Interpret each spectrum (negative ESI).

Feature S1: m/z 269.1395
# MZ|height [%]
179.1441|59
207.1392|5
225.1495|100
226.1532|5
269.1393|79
C14H21O5-; most likely C14H22O5 as [M-H]-. No structure assigned. Confidence 0.72. Energy setting: 27.5.

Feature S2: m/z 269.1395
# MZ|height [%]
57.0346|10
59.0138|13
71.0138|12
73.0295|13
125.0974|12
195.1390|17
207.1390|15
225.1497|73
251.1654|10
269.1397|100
C14H21O5-; most likely C14H22O5 as [M-H]-. No structure assigned. Confidence 0.86. Energy setting: 27.5.

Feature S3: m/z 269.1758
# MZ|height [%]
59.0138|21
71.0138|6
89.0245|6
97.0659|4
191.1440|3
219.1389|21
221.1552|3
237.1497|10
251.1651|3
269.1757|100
C15H25O4-; most likely C15H26O4 as [M-H]-. No structure assigned. Confidence 1.00. Energy setting: 27.5.

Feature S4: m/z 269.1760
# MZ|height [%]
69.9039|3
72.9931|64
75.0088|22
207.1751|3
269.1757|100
C15H25O4-; most likely C15H26O4 as [M-H]-. No structure assigned. Confidence 0.86. Energy setting: 27.5.

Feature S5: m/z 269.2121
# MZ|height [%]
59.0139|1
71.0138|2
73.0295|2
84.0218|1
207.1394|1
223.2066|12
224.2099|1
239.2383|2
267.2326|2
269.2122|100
Composition C16H29O3-; not identified further. Confidence 0.99. Energy setting: 27.5.

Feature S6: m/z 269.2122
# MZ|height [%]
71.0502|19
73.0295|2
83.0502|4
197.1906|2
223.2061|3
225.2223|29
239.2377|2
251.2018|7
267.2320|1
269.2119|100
Composition C16H29O3-; not identified further. Confidence 1.00. Energy setting: 27.5.

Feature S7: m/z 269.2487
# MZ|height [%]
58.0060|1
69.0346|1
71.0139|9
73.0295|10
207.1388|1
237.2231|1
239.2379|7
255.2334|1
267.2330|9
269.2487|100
C17H33O2-; most likely C17H34O2 as [M-H]-. No structure assigned. Confidence 0.98. Energy setting: 27.5.
Ranked candidates for C17H34O2 [M-H]-: 1-hydroxyheptadecan-2-one, CCCCCCCCCCCCCCCC(=O)CO: 18%; 3-hydroxyheptadecan-2-one, CCCCCCCCCCCCCCC(O)C(C)=O: 3%; something else: 79%

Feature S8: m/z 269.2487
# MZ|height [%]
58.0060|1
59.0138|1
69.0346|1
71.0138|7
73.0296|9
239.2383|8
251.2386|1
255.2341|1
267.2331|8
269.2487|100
C17H33O2-; most likely C17H34O2 as [M-H]-. No structure assigned. Confidence 0.98. Energy setting: 27.5.
Ranked candidates for C17H34O2 [M-H]-: 1-hydroxyheptadecan-2-one, CCCCCCCCCCCCCCCC(=O)CO: 18%; 3-hydroxyheptadecan-2-one, CCCCCCCCCCCCCCC(O)C(C)=O: 3%; something else: 79%

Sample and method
Species named by the depositors: Laurus nobilis
Mass spectrometer: Q Exactive
Title: Reference metabolome of Laurus nobilis, several tissues, redundant spectra removed
